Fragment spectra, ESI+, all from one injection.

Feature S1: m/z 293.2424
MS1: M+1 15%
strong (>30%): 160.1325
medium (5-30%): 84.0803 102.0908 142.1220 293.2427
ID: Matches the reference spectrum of Edetol. Formula C14H32N2O4, ion [M+H]+, structure CC(O)CN(CCN(CC(C)O)CC(C)O)CC(C)O. Isomers are not excluded. It comes off at 4.1 min. Collision energy 35.
Annotated peaks: 293.2427 C14H33N2O4+ precursor; 160.1325 C8H18NO2+; 142.1220 C8H16NO+; 102.0908 C5H12NO+; 84.0803 C5H10N+

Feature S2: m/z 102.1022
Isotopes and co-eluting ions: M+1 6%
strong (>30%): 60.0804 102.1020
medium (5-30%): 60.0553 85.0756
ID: Ion formula C4H12N3+; adduct and structure open. Class: Organonitrogen compounds. It comes off at 4.1 min. Collision energy 35.
Annotated peaks: 102.1020 C4H12N3+ precursor; 85.0756 C4H9N2+ (NH3 lost); 60.0804 C3H10N+ (CH2N2 lost)

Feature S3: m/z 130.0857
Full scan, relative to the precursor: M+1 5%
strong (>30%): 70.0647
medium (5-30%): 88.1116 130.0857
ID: Ion formula C6H12NO2+; adduct and structure open. It comes off at 4.1 min. Collision energy 35.
Annotated peaks: 130.0857 C6H12NO2+ precursor; 70.0647 C4H8N+ (C2H4O2 lost)
Possible structures for C6H11NO2 [M+H]+ (probability): 19% O=C(O)CC1CCCN1; 6% Methyl D-prolinate, COC(=O)C1CCCN1; 75% something else

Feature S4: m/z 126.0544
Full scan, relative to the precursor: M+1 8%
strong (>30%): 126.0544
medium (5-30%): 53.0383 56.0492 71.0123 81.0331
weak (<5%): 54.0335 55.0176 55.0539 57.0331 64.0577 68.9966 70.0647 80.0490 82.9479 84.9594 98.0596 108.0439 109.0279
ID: Ion formula C6H8NO2+; adduct and structure open. It comes off at 4.1 min. Collision energy 35.
Annotated peaks: 126.0544 C6H8NO2+ precursor; 109.0279 C6H5O2+ (NH3 lost); 108.0439 C6H6NO+ (H2O lost); 98.0596 C5H8NO+ (CO lost); 81.0331 C5H5O+ (CH3NO lost); 80.0490 C5H6N+ (CH2O2 lost); 71.0123 C3H3O2+ (C3H5N lost); 70.0647 C4H8N+ (C2O2 lost); 68.9966 C3HO2+ (C3H7N lost); 57.0331 C3H5O+ (C3H3NO lost); 56.0492 C3H6N+ (C3H2O2 lost); 55.0539 C4H7+ (C2HNO2 lost); 55.0176 C3H3O+ (C3H5NO lost); 54.0335 C3H4N+ (C3H4O2 lost); 53.0383 C4H5+ (C2H3NO2 lost)

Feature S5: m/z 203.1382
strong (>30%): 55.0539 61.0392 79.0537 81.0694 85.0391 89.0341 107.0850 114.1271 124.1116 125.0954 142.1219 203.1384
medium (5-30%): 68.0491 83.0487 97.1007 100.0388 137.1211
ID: Likely formula C9H18N2O3 ([M+H]+, ion C9H19N2O3+). It comes off at 4.1 min. Collision energy 35.
Annotated peaks: 203.1384 C9H19N2O3+ precursor; 142.1219 C8H16NO+ (CH3NO2 lost); 125.0954 C8H13O+ (CH6N2O2 lost); 124.1116 C8H14N+ (CH5NO3 lost); 114.1271 C7H16N+ (C2H3NO3 lost); 107.0850 C8H11+ (CH8N2O3 lost); 100.0388 C4H6NO2+; 97.1007 C7H13+; 89.0341 C2H5N2O2+; 85.0391 C3H5N2O+; 83.0487 C5H7O+; 81.0694 C6H9+; 79.0537 C6H7+; 68.0491 C4H6N+; 55.0539 C4H7+

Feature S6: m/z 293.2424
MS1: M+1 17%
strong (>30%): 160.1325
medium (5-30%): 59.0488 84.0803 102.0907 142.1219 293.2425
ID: Level 2: Edetol | C14H32N2O4 | [M+H]+ | CC(O)CN(CCN(CC(C)O)CC(C)O)CC(C)O. Class: Organic nitrogen compounds / Organonitrogen compounds. It comes off at 4.1 min. Collision energy 35.
Annotated peaks: 293.2425 C14H33N2O4+ precursor; 160.1325 C8H18NO2+; 142.1219 C8H16NO+; 102.0907 C5H12NO+; 84.0803 C5H10N+; 59.0488 C3H7O+

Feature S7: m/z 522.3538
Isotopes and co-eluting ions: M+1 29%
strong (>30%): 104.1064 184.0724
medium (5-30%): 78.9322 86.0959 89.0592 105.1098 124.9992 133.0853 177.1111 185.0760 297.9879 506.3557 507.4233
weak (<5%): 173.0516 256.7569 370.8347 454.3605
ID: [M+H]+ of LPC 18:1, C26H52NO7P (rule-based lipid annotation). It comes off at 4.1 min. Collision energy 35.
Annotated peaks: 184.0724 C5H15NO4P+; 124.9992 C2H6O4P+; 104.1064 C5H14NO+; 86.0959 C5H12N+

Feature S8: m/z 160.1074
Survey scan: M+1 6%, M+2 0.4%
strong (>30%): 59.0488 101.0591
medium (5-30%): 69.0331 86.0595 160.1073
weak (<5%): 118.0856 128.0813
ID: Likely formula C6H13N3O2 ([M+H]+, ion C6H14N3O2+). It comes off at 4.1 min. Collision energy 35.
Annotated peaks: 160.1073 C6H14N3O2+ precursor; 118.0856 C5H12NO2+ (CH2N2 lost); 101.0591 C5H9O2+ (CH5N3 lost); 86.0595 C4H8NO+ (C2H6N2O lost); 69.0331 C4H5O+ (C2H9N3O lost); 59.0488 C3H7O+
Possible structures for C6H13N3O2 [M+H]+ (probability): 49% Guanidinobutyric acid methyl ester, COC(=O)CCCNC(=N)N; 51% something else

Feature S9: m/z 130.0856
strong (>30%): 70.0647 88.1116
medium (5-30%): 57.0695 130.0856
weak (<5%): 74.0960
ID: Likely formula C6H11NO2 ([M+H]+, ion C6H12NO2+). It comes off at 4.1 min. Collision energy 35.
Annotated peaks: 130.0856 C6H12NO2+ precursor; 74.0960 C4H12N+ (C2O2 lost); 70.0647 C4H8N+ (C2H4O2 lost); 57.0695 C4H9+ (C2H3NO2 lost)

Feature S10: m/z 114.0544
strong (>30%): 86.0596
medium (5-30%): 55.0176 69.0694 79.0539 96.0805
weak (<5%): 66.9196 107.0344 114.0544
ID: Ion formula C5H8NO2+; adduct and structure open. It comes off at 4.2 min. Collision energy 35.
Annotated peaks: 114.0544 C5H8NO2+ precursor; 86.0596 C4H8NO+ (CO lost); 55.0176 C3H3O+ (C2H5NO lost)
Possible structures (probability): 4% Glutarimide, O=C1CCCC(=O)N1 as [M+H]+; 4% glutaramic acid, NC(=O)CCCC(=O)O as [M+H-H2O]+; 3% 5-aminolevulinic acid, NCC(=O)CCC(=O)O as [M+H-H2O]+; 89% something else

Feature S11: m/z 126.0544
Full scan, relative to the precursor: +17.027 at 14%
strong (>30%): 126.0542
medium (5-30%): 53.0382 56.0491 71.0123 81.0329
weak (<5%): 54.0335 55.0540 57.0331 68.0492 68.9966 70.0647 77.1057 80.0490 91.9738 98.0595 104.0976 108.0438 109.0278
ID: Ion formula C6H8NO2+; adduct and structure open. It comes off at 4.2 min. Collision energy 35.
Annotated peaks: 126.0542 C6H8NO2+ precursor; 109.0278 C6H5O2+ (NH3 lost); 108.0438 C6H6NO+ (H2O lost); 98.0595 C5H8NO+ (CO lost); 81.0329 C5H5O+ (CH3NO lost); 80.0490 C5H6N+ (CH2O2 lost); 71.0123 C3H3O2+ (C3H5N lost); 70.0647 C4H8N+ (C2O2 lost); 68.9966 C3HO2+ (C3H7N lost); 68.0492 C4H6N+ (C2H2O2 lost); 57.0331 C3H5O+ (C3H3NO lost); 56.0491 C3H6N+ (C3H2O2 lost); 55.0540 C4H7+ (C2HNO2 lost); 54.0335 C3H4N+ (C3H4O2 lost); 53.0382 C4H5+ (C2H3NO2 lost)

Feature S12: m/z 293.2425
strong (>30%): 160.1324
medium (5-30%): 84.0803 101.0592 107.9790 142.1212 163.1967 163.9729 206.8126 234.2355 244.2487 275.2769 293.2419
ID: [M+H]+ of C14H32N2O4: Edetol, CC(O)CN(CCN(CC(C)O)CC(C)O)CC(C)O. Class: Organonitrogen compounds. It comes off at 4.2 min. Collision energy 35.
Annotated peaks: 293.2419 C14H33N2O4+ precursor; 160.1324 C8H18NO2+; 142.1212 C8H16NO+; 101.0592 C5H9O2+; 84.0803 C5H10N+
Possible structures for C14H32N2O4 [M+H]+ (probability): 91% Edetol, CC(O)CN(CCN(CC(C)O)CC(C)O)CC(C)O; 9% something else

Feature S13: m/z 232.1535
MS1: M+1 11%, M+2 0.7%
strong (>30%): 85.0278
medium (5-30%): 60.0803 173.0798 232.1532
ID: Lipid CAR 4:0 (C11H22NO4, [M]+), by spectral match. Branching and the place of the chain on the backbone are not determined. Class: acylcarnitine. It comes off at 4.2 min. Collision energy 35.
Annotated peaks: 232.1532 C11H22NO4+ precursor; 173.0798 C8H13O4+ (C3H9N lost); 85.0278 C4H5O2+; 60.0803 C3H10N+

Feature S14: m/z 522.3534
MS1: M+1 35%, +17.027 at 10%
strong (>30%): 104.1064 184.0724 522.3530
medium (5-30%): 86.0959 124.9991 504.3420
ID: [M+H]+ of LPC 18:1, C26H52NO7P (rule-based lipid annotation). It comes off at 4.2 min. Collision energy 35.
Annotated peaks: 522.3530 C26H53NO7P+ precursor; 504.3420 C26H51NO6P+ (H2O lost); 184.0724 C5H15NO4P+; 124.9991 C2H6O4P+; 104.1064 C5H14NO+; 86.0959 C5H12N+

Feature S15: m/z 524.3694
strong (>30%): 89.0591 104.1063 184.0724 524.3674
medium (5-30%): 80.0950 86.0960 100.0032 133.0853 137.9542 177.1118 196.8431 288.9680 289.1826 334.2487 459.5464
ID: Lipid: LPC 18:0 (C26H54NO7P, [M+H]+). The spectrum gives chain length, not branching or attachment site. It comes off at 4.2 min. Collision energy 35.
Annotated peaks: 524.3674 C26H55NO7P+ precursor; 334.2487 C17H37NO3P+; 184.0724 C5H15NO4P+; 104.1063 C5H14NO+; 100.0032 C3H2NO3+; 86.0960 C5H12N+

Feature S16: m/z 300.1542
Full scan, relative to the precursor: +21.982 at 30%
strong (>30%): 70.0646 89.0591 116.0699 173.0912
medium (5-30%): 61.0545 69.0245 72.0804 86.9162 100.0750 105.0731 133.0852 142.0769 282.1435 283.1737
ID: Likely formula C13H21N3O5 ([M+H]+, ion C13H22N3O5+). Class: Carboxylic acids and derivatives. It comes off at 4.2 min. Collision energy 35.
Annotated peaks: 282.1435 C13H20N3O4+ (H2O lost); 173.0912 C7H13N2O3+; 142.0769 C11H10+•; 133.0852 C6H13O3+; 116.0699 C5H10NO2+; 100.0750 C5H10NO+; 89.0591 C4H9O2+; 72.0804 C4H10N+; 70.0646 C4H8N+
Possible structures for C13H21N3O5 [M+H]+ (probability): 17% CC(C)C(NC=O)C(=O)NCC(=O)N1CCCC1C(=O)O (in silico); 83% something else

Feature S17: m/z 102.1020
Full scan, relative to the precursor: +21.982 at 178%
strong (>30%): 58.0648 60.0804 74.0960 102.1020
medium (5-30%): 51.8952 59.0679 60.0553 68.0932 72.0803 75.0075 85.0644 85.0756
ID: Likely formula C4H11N3 ([M+H]+, ion C4H12N3+). Class: Organonitrogen compounds. It comes off at 4.2 min. Collision energy 35.
Annotated peaks: 102.1020 C4H12N3+ precursor; 85.0756 C4H9N2+ (NH3 lost); 60.0804 C3H10N+ (CH2N2 lost); 58.0648 C3H8N+ (CH4N2 lost)
Possible structures for C4H11N3 [M+H]+ (probability): 8% 2-propylguanidine, CCCN=C(N)N; 4% N-amino-N'-propylmethanimidamide, CCCN=CNN; 88% something else

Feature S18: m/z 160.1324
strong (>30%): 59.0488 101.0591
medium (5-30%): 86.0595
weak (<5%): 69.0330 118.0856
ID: Ion formula C8H18NO2+; adduct and structure open. It comes off at 4.2 min. Collision energy 35.
Annotated peaks: 118.0856 C5H12NO2+ (C3H6 lost); 101.0591 C5H9O2+ (C3H9N lost); 86.0595 C4H8NO+ (C4H10O lost); 69.0330 C4H5O+ (C4H13NO lost); 59.0488 C3H7O+

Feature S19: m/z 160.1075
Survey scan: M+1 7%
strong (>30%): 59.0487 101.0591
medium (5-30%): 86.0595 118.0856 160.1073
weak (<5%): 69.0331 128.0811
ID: Likely formula C6H13N3O2 ([M+H]+, ion C6H14N3O2+). It comes off at 4.2 min. Collision energy 35.
Annotated peaks: 160.1073 C6H14N3O2+ precursor; 128.0811 C5H10N3O+ (CH4O lost); 118.0856 C5H12NO2+ (CH2N2 lost); 101.0591 C5H9O2+ (CH5N3 lost); 86.0595 C4H8NO+ (C2H6N2O lost); 59.0487 C3H7O+
Possible structures for C6H13N3O2 [M+H]+ (probability): 49% Guanidinobutyric acid methyl ester, COC(=O)CCCNC(=N)N; 51% something else

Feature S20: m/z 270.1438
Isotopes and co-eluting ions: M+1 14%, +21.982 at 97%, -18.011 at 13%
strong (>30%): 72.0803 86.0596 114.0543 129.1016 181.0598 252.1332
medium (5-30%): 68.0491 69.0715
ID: Likely formula C12H19N3O4 ([M+H]+, ion C12H20N3O4+). Class: Carboxylic acids and derivatives. It comes off at 4.2 min. Collision energy 35.
Annotated peaks: 252.1332 C12H18N3O3+ (H2O lost); 181.0598 C8H9N2O3+ (C4H11NO lost); 129.1016 C6H13N2O+; 114.0543 C5H8NO2+; 86.0596 C4H8NO+; 72.0803 C4H10N+; 68.0491 C4H6N+

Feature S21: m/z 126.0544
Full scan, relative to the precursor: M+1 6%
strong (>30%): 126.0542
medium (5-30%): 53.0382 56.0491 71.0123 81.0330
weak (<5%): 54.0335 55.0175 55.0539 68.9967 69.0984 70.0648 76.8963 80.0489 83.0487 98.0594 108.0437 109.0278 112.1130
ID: Likely formula C6H7NO2 ([M+H]+, ion C6H8NO2+). It comes off at 4.2 min. Collision energy 35.
Annotated peaks: 126.0542 C6H8NO2+ precursor; 109.0278 C6H5O2+ (NH3 lost); 108.0437 C6H6NO+ (H2O lost); 98.0594 C5H8NO+ (CO lost); 83.0487 C5H7O+ (HNCO lost); 81.0330 C5H5O+ (CH3NO lost); 80.0489 C5H6N+ (CH2O2 lost); 71.0123 C3H3O2+ (C3H5N lost); 70.0648 C4H8N+ (C2O2 lost); 68.9967 C3HO2+ (C3H7N lost); 56.0491 C3H6N+ (C3H2O2 lost); 55.0539 C4H7+ (C2HNO2 lost); 55.0175 C3H3O+ (C3H5NO lost); 54.0335 C3H4N+ (C3H4O2 lost); 53.0382 C4H5+ (C2H3NO2 lost)
Possible structures for C6H7NO2 [M+H]+ (probability): 6% 2-methyl-4H-1,4-oxazepin-5-one, CC1=CNC(=O)C=CO1; 4% Cc1occc(=O)c1N (in silico); 3% Cc1c(N)occc1=O (in silico); 87% something else

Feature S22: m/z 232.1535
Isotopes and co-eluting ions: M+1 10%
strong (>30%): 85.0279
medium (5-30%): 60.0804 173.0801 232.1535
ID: Lipid: CAR 4:0 (C11H21NO4, [M+H]+). It comes off at 4.2 min. Collision energy 35.
Annotated peaks: 232.1535 C11H22NO4+ precursor; 173.0801 C8H13O4+ (C3H9N lost); 85.0279 C4H5O2+; 60.0804 C3H10N+

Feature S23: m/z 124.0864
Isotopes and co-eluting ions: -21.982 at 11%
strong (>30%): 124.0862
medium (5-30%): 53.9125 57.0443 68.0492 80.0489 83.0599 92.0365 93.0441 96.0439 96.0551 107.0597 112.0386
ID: Ion formula C6H10N3+; adduct and structure open. It comes off at 4.2 min. Collision energy 35.
Annotated peaks: 124.0862 C6H10N3+ precursor; 107.0597 C6H7N2+ (NH3 lost); 96.0551 C4H6N3+ (C2H4 lost); 93.0441 C5H5N2+ (CH5N lost); 92.0365 C5H4N2+•; 83.0599 C4H7N2+ (C2H3N lost); 80.0489 C5H6N+ (CH4N2 lost); 68.0492 C4H6N+ (C2H4N2 lost); 57.0443 C2H5N2+ (C4H5N lost)

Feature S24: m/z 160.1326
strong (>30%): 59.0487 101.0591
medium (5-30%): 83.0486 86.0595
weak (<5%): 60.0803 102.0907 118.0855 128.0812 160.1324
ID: Ion formula C8H18NO2+; adduct and structure open. It comes off at 4.3 min. Collision energy 35.
Annotated peaks: 160.1324 C8H18NO2+ precursor; 102.0907 C5H12NO+ (C3H6O lost); 101.0591 C5H9O2+ (C3H9N lost); 86.0595 C4H8NO+ (C4H10O lost); 83.0486 C5H7O+ (C3H11NO lost); 60.0803 C3H10N+; 59.0487 C3H7O+

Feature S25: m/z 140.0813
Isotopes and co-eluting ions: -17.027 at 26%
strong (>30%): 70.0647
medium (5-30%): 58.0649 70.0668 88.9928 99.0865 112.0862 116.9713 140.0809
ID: Ion formula C6H10N3O+; adduct and structure open. It comes off at 4.3 min. Collision energy 35.
Annotated peaks: 140.0809 C6H10N3O+ precursor; 112.0862 C5H10N3+ (CO lost); 70.0647 C4H8N+ (C2H2N2O lost); 58.0649 C3H8N+ (C3H2N2O lost)

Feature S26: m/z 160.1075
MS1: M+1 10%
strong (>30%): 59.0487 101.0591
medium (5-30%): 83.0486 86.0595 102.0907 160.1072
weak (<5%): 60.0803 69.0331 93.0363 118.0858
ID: Likely formula C6H13N3O2 ([M+H]+, ion C6H14N3O2+). Class: Carboxylic acids and derivatives. It comes off at 4.3 min. Collision energy 35.
Annotated peaks: 160.1072 C6H14N3O2+ precursor; 118.0858 C5H12NO2+ (CH2N2 lost); 102.0907 C5H12NO+ (CH2N2O lost); 101.0591 C5H9O2+ (CH5N3 lost); 86.0595 C4H8NO+ (C2H6N2O lost); 83.0486 C5H7O+ (CH7N3O lost); 69.0331 C4H5O+ (C2H9N3O lost); 60.0803 C3H10N+; 59.0487 C3H7O+
Possible structures for C6H13N3O2 [M+H]+ (probability): 49% Guanidinobutyric acid methyl ester, COC(=O)CCCNC(=N)N; 51% something else

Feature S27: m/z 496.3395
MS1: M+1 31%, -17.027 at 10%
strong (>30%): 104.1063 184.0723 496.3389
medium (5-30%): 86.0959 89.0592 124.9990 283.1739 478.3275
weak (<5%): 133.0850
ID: Level 3: LPC 16:0 | C24H50NO7P | [M+H]+. Branching and the place of the chain on the backbone are not determined. It comes off at 4.3 min. Collision energy 35.
Annotated peaks: 496.3389 C24H51NO7P+ precursor; 478.3275 C24H49NO6P+ (H2O lost); 184.0723 C5H15NO4P+; 124.9990 C2H6O4P+; 104.1063 C5H14NO+; 86.0959 C5H12N+

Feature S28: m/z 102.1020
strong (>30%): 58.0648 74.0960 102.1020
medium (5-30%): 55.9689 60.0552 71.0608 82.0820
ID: Ion formula C4H12N3+; adduct and structure open. It comes off at 4.3 min. Collision energy 35.
Annotated peaks: 102.1020 C4H12N3+ precursor; 71.0608 C3H7N2+ (CH5N lost); 58.0648 C3H8N+ (CH4N2 lost)

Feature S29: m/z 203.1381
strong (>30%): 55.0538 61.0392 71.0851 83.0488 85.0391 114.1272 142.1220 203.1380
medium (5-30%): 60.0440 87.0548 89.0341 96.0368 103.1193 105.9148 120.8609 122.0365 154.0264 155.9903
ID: Ion formula C9H19N2O3+; adduct and structure open. It comes off at 4.3 min. Collision energy 35.
Annotated peaks: 203.1380 C9H19N2O3+ precursor; 142.1220 C8H16NO+ (CH3NO2 lost); 114.1272 C7H16N+ (C2H3NO3 lost); 89.0341 C2H5N2O2+; 87.0548 C3H7N2O+; 85.0391 C3H5N2O+; 83.0488 C5H7O+; 71.0851 C5H11+; 60.0440 C2H6NO+; 55.0538 C4H7+

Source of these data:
Organism: Homo sapiens
MS platform: Obitrap ID-X Tribrid
Time: 2-10 days (fresh, pre-placement)
Material: tibial bone
Clinical group: deceased body donor
Decomposition stage: Fresh
Method: HILIC, positive ESI, metabolomics
Study: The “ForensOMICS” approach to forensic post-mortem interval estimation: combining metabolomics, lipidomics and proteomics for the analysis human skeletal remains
